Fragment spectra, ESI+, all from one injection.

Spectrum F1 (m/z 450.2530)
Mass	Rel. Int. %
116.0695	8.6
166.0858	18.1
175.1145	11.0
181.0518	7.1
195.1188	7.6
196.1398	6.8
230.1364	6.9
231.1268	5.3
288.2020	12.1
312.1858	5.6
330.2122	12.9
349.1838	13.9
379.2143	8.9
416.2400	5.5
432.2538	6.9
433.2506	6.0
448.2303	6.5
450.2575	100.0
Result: No confident match or formula. Observed at 73 s.

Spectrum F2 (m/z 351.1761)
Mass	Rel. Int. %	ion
86.0949	8.8
150.0891	27.4
154.0872	10.2
180.1062	8.5
182.1169	9.4	C10H16NO2+
189.1214	10.7	C8H17N2O3+
198.1113	16.3	C10H16NO3+
216.0856	13.9	C9H14NO5+
216.1240	58.3	C13H16N2O+•
219.0818	7.9
267.1331	100.0	C13H19N2O4+ loss of CH8O4
268.1361	13.0
297.1441	16.7	C14H21N2O5+ loss of 3 H2O
315.1547	93.9	C14H23N2O6+ loss of 2 H2O
316.1556	16.0
333.1638	72.9	C14H25N2O7+ loss of H2O
334.1670	15.6
351.1750	77.3	precursor
Result: Best ion formula, uncertain: C14H27N2O8+. Observed at 37 s.

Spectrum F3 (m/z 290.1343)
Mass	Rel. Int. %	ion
85.0396	10.7	C3H5N2O+
100.0370	10.7
110.1044	6.9
118.0850	48.0	C5H12NO2+
127.0489	38.7	C5H7N2O2+
129.0997	31.2
141.1456	7.3
145.0610	36.4	C5H9N2O3+
157.0979	12.5
173.0546	46.8	C6H9N2O4+
175.1086	99.2	C10H13N3+•
203.0971	9.1
226.1175	56.3	C10H16N3O3+ loss of CH2O2 + H2O
244.1276	20.0	C10H18N3O4+ loss of CH2O2
254.1110	17.4	C11H16N3O4+ loss of 2 H2O
272.1203	35.2
275.1393	20.2
290.1349	100.0	precursor
Result: C11H20N3O6+; most likely C11H19N3O6 as [M+H]+. No structure assigned. Observed at 54 s.
Ranked candidates for C11H19N3O6 [M+H]+: Asp-Gly-Val, CC(C)C(NC(=O)CNC(=O)C(N)CC(=O)O)C(=O)O, p=0.49 | none of these, p=0.51

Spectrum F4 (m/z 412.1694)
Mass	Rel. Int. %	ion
123.0415	6.7
136.0754	18.8	C8H10NO+
147.0420	2.7
165.0547	25.7	C9H9O3+
166.0568	3.0
182.0807	100.0	C9H12NO3+
183.0830	5.6
231.0924	3.6
374.1650	2.9
Result: C18H26N3O8+; most likely C18H25N3O8 as [M+H]+. No structure assigned. Observed at 39 s.
Ranked candidates for C18H25N3O8 [M+H]+: Glu-Thr-Tyr, CC(O)C(NC(=O)C(N)CCC(=O)O)C(=O)NC(Cc1ccc(O)cc1)C(=O)O, p=0.10 | none of these, p=0.90

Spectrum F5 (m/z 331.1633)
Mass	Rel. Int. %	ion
86.0955	2.5
107.0478	2.1
120.0797	55.9	C8H10N+
121.0832	4.9
131.0508	3.5
149.0596	2.5
158.1234	2.1
166.0859	100.0	C9H12NO2+
167.0908	13.4
201.1215	3.2
229.1134	2.3
329.1735	2.3
Result: Composition C18H23N2O4+; not identified further. Class: Carboxylic acids and derivatives. Observed at 75 s.

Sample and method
Sample origin: Homo sapiens
Mass spectrometer: maXis impact HD
Preparation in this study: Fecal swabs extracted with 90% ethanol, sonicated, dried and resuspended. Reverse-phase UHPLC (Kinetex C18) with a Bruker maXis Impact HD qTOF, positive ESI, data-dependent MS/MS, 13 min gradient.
Material: stool (fecal swab)
Extract: 90% ethanol-water
Method: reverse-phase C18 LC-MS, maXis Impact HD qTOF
Title: American Gut Phase 1 - Metabolomics
Tags: human, stool, fecal, metabolome
